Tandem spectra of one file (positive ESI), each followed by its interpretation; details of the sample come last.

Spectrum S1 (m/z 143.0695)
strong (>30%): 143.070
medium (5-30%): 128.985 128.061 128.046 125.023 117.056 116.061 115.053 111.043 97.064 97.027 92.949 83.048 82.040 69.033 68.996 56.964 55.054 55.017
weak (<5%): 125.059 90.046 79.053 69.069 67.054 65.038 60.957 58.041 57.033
Composition C7H11O3+; not identified further. Confidence 1.00. RT = 6.8 min.
Peak assignments: 143.070 C7H11O3+ precursor | 125.059 C7H9O2+ loss of H2O | 111.043 C6H7O2+ loss of CH4O | 97.064 C6H9O+ loss of CH2O2 | 97.027 C5H5O2+ loss of C2H6O | 90.046 C7H6+• | 83.048 C5H7O+ loss of C2H4O2 | 79.053 C6H7+ loss of CH2O2 + H2O | 69.069 C5H9+ loss of C2H2O3 | 69.033 C4H5O+ loss of C3H6O2 | 68.996 C3HO2+ loss of C4H10O | 67.054 C5H7+ loss of C2H4O3 | 65.038 C5H5+ loss of C2H6O3 | 57.033 C3H5O+ loss of C4H6O2 | 55.054 C4H7+ loss of C3H4O3 | 55.017 C3H3O+ loss of C4H8O2
Ranked candidates for C7H10O3 [M+H]+: mesifurane, COC1=C(C)OC(C)C1=O, p=26% | something else, p=74%

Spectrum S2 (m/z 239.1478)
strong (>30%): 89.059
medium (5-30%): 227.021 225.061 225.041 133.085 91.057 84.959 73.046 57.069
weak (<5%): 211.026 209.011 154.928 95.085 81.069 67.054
C10H23O6+; most likely C10H22O6 as [M+H]+. No structure assigned. Confidence 0.98. RT = 7.0 min.
Peak assignments: 133.085 C6H13O3+ | 95.085 C7H11+ | 89.059 C4H9O2+ | 67.054 C5H7+ | 57.069 C4H9+
Ranked candidates for C10H22O6 [M+H]+: pentaethylene glycol, OCCOCCOCCOCCOCCO, p=44% | something else, p=56%

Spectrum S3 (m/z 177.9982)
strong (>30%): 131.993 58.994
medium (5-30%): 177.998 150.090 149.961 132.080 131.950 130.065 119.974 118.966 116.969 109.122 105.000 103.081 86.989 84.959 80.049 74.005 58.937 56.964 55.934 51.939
C5H8NO2S2+; most likely C5H7NO2S2 as [M+H]+. No structure assigned. Class: Carboxylic acids and derivatives. Confidence 0.95. RT = 7.0 min.
Peak assignments: 177.998 C5H8NO2S2+ precursor | 131.993 C4H6NS2+ loss of CH2O2 | 105.000 C3H5O2S+ loss of C2H3NS | 86.989 C3H3OS+ loss of C2H5NOS | 80.049 C5H6N+ loss of H2O2S2 | 74.005 C2H4NS+ | 58.994 C2H3S+
Ranked candidates for C5H7NO2S2 [M+H]+: CSC1=NC(C(=O)O)CS1 (in silico), p=15% | something else, p=85%

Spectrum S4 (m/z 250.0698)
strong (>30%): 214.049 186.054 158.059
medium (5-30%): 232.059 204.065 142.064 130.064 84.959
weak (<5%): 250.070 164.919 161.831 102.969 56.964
C12H12NO5+; most likely C12H11NO5 as [M+H]+. No structure assigned. Confidence 0.86. RT = 7.1 min.
Peak assignments: 250.070 C12H12NO5+ precursor | 232.059 C12H10NO4+ loss of H2O | 214.049 C12H8NO3+ loss of 2 H2O | 204.065 C11H10NO3+ loss of CH2O2 | 186.054 C11H8NO2+ loss of CH2O2 + H2O | 158.059 C10H8NO+ loss of C2H4O4 | 142.064 C10H8N+ | 130.064 C9H8N+

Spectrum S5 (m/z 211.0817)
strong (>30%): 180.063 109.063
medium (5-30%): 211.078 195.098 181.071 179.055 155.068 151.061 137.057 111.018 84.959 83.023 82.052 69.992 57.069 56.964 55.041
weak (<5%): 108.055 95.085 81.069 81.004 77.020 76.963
C8H11N4O3+; most likely C8H10N4O3 as [M+H]+. No structure assigned. Confidence 0.79. RT = 7.2 min.
Peak assignments: 181.071 C7H9N4O2+ loss of CH2O | 180.063 C7H8N4O2+• | 179.055 C7H7N4O2+ loss of CH4O | 155.068 C6H9N3O2+• | 151.061 C6H7N4O+ loss of C2H4O2 | 137.057 C6H7N3O+• | 111.018 C4H3N2O2+ | 109.063 C5H7N3+• | 108.055 C5H6N3+ | 83.023 C3H3N2O+ | 81.069 C6H9+ | 69.992 C2NO2+ | 57.069 C4H9+

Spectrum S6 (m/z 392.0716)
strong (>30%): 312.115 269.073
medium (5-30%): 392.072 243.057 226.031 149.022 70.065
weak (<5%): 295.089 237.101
C17H18N3O4S2+; most likely C17H17N3O4S2 as [M+H]+. No structure assigned. Class: Benzothiazepines. Confidence 0.99. RT = 7.3 min.
Peak assignments: 392.072 C17H18N3O4S2+ precursor | 312.115 C17H18N3OS+ loss of SO3 | 269.073 C15H13N2OS+ | 243.057 C13H11N2OS+ | 149.022 C8H5O3+ | 70.065 C4H8N+
Ranked candidates for C17H17N3O4S2 [M+H]+: O=S(=O)(O)Oc1ccc2c(c1)Sc1ccccc1C(N1CCNCC1)=N2 (in silico), p=22% | something else, p=78%

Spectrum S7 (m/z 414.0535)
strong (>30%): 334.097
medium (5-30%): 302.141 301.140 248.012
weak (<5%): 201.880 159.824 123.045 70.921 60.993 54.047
C17H17N3NaO4S2+; most likely C17H17N3O4S2 as [M+Na]+. No structure assigned. Another ion of the same compound would help confirm this. Confidence 0.92. RT = 7.3 min.
Peak assignments: 334.097 C17H17N3NaOS+ loss of SO3 | 248.012 C13H7NNaOS+

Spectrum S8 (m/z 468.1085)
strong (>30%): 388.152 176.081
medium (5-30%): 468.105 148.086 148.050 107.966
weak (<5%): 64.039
C19H23ClN5O5S+; most likely C19H22ClN5O5S as [M+H]+. No structure assigned. Confidence 0.96. RT = 7.7 min.
Peak assignments: 468.105 C19H23ClN5O5S+ precursor | 388.152 C19H23ClN5O2+ loss of SO3 | 176.081 C9H10N3O+ | 148.086 C8H10N3+ | 148.050 C7H6N3O+ | 107.966 C2H3ClNS+
Ranked candidates for C19H22ClN5O5S [M+H]+: O=c1n(CCCN2CCN(c3ccc(OS(=O)(=O)O)c(Cl)c3)CC2)nc2ccccn12 (in silico), p=14% | O=c1n(CCCN2CCN(c3ccc(Cl)c(OS(=O)(=O)O)c3)CC2)nc2ccccn12 (in silico), p=8% | something else, p=78%

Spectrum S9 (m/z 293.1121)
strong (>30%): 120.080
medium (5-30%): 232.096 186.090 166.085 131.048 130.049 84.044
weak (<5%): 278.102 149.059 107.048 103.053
Composition C14H17N2O5+; not identified further. Class: Carboxylic acids and derivatives. Confidence 0.92. RT = 7.9 min.
Peak assignments: 186.090 C12H12NO+ | 166.085 C9H12NO2+ | 131.048 C9H7O+ | 130.049 C5H8NO3+ | 120.080 C8H10N+ | 84.044 C4H6NO+

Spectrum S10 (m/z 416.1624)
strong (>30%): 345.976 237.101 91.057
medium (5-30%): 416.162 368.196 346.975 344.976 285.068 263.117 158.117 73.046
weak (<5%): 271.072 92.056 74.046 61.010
C21H26N3O4S+; most likely C21H25N3O4S as [M+H]+. No structure assigned. Class: Benzothiazepines. Confidence 0.91. RT = 8.0 min.
Peak assignments: 416.162 C21H26N3O4S+ precursor | 158.117 C8H16NO2+ | 91.057 C4H11S+

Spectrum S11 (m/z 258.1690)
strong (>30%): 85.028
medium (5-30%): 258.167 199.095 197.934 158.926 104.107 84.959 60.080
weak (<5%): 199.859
Lipid: CAR 6:1 (C13H23NO4, [M+H]+). RT = 8.2 min.
Peak assignments: 258.167 C13H24NO4+ precursor | 199.095 C10H15O4+ loss of C3H9N | 104.107 C5H14NO+ | 85.028 C4H5O2+ | 60.080 C3H10N+

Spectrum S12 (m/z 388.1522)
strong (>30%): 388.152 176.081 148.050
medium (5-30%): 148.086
C19H23ClN5O2+; most likely C19H22ClN5O2 as [M+H]+. No structure assigned. Class: Diazinanes. Confidence 0.99. RT = 8.2 min.
Peak assignments: 388.152 C19H23ClN5O2+ precursor | 176.081 C9H10N3O+ | 148.086 C8H10N3+ | 148.050 C7H6N3O+
Ranked candidates for C19H22ClN5O2 [M+H]+: 4'-hydroxytrazodone, O=c1n(CCCN2CCN(c3ccc(O)c(Cl)c3)CC2)nc2ccccn12, p=61% | O=c1n(CCC[N+]2([O-])CCN(c3cccc(Cl)c3)CC2)nc2ccccn12, p=4% | something else, p=35%

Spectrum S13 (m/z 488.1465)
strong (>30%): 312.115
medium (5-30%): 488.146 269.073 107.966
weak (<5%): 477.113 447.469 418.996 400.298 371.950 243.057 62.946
C23H26N3O7S+; most likely C23H25N3O7S as [M+H]+. No structure assigned. Confidence 0.96. RT = 8.3 min.
Peak assignments: 488.146 C23H26N3O7S+ precursor | 312.115 C17H18N3OS+ | 269.073 C15H13N2OS+
Ranked candidates for C23H25N3O7S [M+H]+: O=C(O)C1OC(Oc2ccc3c(c2)Sc2ccccc2C(N2CCNCC2)=N3)C(O)C(O)C1O (in silico), p=23% | something else, p=77%

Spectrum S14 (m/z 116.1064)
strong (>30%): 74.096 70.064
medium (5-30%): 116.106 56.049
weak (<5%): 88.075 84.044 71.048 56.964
Composition C6H14NO+; not identified further. Confidence 1.00. RT = 8.5 min.
Peak assignments: 116.106 C6H14NO+ precursor | 74.096 C4H12N+ loss of C2H2O | 70.064 C4H8N+ loss of C2H6O | 56.049 C3H6N+ loss of C3H8O

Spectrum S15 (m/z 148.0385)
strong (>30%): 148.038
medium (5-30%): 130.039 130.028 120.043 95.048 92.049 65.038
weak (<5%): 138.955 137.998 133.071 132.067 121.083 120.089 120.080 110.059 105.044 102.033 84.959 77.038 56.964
C8H6NO2+; most likely C8H5NO2 as [M+H]+. No structure assigned. Class: Indoles and derivatives. Confidence 0.96. RT = 8.5 min.
Peak assignments: 148.038 C8H6NO2+ precursor | 120.043 C7H6NO+ loss of CO | 102.033 C7H4N+ loss of CH2O2 | 92.049 C6H6N+ loss of C2O2 | 77.038 C6H5+ loss of C2HNO2 | 65.038 C5H5+ loss of C3HNO2
Ranked candidates for C8H5NO2 [M+H]+: Isatin, O=C1C(O)=Nc2ccccc21, p=19% | Phthalimide, O=C1N=C(O)c2ccccc21, p=8% | something else, p=73%

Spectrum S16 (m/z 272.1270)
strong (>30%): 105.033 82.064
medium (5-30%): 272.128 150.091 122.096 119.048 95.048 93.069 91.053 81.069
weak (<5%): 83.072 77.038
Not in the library, but it fragments like Benzoylecgonine (CN1C2CCC1C(C(=O)O)C(OC(=O)c1ccccc1)C2) offset by -18.0106 = -H2O. Ion formula C16H18NO3+. Probably water lost: an anhydro form, or an in-source dehydration ion of the same compound; the site is not known. The scaffold is a hypothesis. RT = 9.0 min.
Peak assignments: 272.128 C16H18NO3+ precursor | 150.091 C9H12NO+ | 122.096 C8H12N+ | 119.048 C8H7O+ | 105.033 C7H5O+ | 93.069 C7H9+ | 91.053 C7H7+ | 82.064 C5H8N+ | 81.069 C6H9+ | 77.038 C6H5+

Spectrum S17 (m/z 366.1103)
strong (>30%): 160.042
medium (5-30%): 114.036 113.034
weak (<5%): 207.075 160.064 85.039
C16H20N3O5S+; most likely C16H19N3O5S as [M+H]+. No structure assigned. Class: Peptidomimetics. Confidence 0.99. RT = 9.0 min.
Peak assignments: 160.042 C6H10NO2S+ | 114.036 C5H8NS+ | 113.034 C4H5N2O2+
Ranked candidates for C16H19N3O5S [M+H]+: amoxicillin diketopiperazine, CC1(C)SC(C2NC(=O)C(c3ccc(O)cc3)NC2=O)NC1C(=O)O, p=18% | something else, p=82%

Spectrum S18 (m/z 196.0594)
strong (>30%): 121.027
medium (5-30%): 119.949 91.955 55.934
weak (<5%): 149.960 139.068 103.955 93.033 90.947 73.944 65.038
Composition C9H10NO4+; not identified further. Confidence 1.00. RT = 9.3 min.
Peak assignments: 121.027 C7H5O2+ loss of C2H5NO2

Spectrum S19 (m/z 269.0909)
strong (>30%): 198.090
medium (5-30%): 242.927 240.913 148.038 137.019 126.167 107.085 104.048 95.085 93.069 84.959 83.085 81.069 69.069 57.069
Composition C15H13N2O3+; not identified further. Class: Azolidines. Confidence 0.98. RT = 9.4 min.
Peak assignments: 198.090 C13H12NO+ loss of C2HNO2 | 148.038 C8H6NO2+ | 104.048 C7H6N+ | 93.069 C7H9+

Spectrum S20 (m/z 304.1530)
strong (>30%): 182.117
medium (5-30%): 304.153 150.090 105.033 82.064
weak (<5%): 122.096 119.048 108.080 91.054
Neutral formula C17H21NO4 ([M+H]+); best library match Cocaine, SMILES COC(=O)C1C(OC(=O)c2ccccc2)CC2CCC1N2C. RT = 9.4 min.
Peak assignments: 304.153 C17H22NO4+ precursor | 182.117 C10H16NO2+ (*C1CC2CCC(C1C(=O)OC)N2C) | 150.090 C9H12NO+ | 122.096 C8H12N+ | 119.048 C8H7O+ | 108.080 C7H10N+ | 105.033 C7H5O+ benzoyl | 91.054 C7H7+ | 82.064 C5H8N+

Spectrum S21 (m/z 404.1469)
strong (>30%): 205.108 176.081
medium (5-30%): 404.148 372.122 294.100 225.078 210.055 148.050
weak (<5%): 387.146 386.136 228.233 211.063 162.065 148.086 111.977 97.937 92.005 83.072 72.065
C19H23ClN5O3+; most likely C19H22ClN5O3 as [M+H]+. No structure assigned. Confidence 0.95. RT = 9.5 min.
Peak assignments: 404.148 C19H23ClN5O3+ precursor | 225.078 C11H14ClN2O+ | 176.081 C9H10N3O+ | 148.050 C7H6N3O+

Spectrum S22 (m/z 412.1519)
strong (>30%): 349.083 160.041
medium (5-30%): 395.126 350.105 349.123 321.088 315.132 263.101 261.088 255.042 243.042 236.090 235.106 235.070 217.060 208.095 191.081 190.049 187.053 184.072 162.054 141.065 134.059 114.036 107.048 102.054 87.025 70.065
C18H26N3O6S+; most likely C18H22N2O6S as [M+NH4]+. No structure assigned. Confidence 0.94. RT = 9.8 min.
Peak assignments: 349.083 C16H17N2O5S+ loss of C2H9NO | 321.088 C15H17N2O4S+ loss of C3H9NO2 | 315.132 C17H19N2O4+ loss of CH7NO2S | 263.101 C13H15N2O4+ | 261.088 C10H17N2O4S+ | 255.042 C10H11N2O4S+ | 243.042 C9H11N2O4S+ | 236.090 C12H14NO4+ | 235.106 C12H15N2O3+ | 235.070 C11H11N2O4+ | 217.060 C11H9N2O3+ | 208.095 C11H14NO3+ | 191.081 C10H11N2O2+ | 190.049 C10H8NO3+ | 184.072 C9H12O4+• | 162.054 C9H8NO2+ | 160.041 C6H10NO2S+ | 141.065 C6H9N2O2+ | 134.059 C8H8NO+ | 114.036 C5H8NS+ | 107.048 C7H7O+ | 102.054 C4H8NO2+ | 87.025 C4H7S+ | 70.065 C4H8N+

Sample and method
Organism or sample type: Homo sapiens
MS platform: Orbitrap Fusion Lumos
Method: C18 HSS T3, positive mode
Material: plasma (NIST SRM 1950)
Extract: cold ethanol protein precipitation
Study: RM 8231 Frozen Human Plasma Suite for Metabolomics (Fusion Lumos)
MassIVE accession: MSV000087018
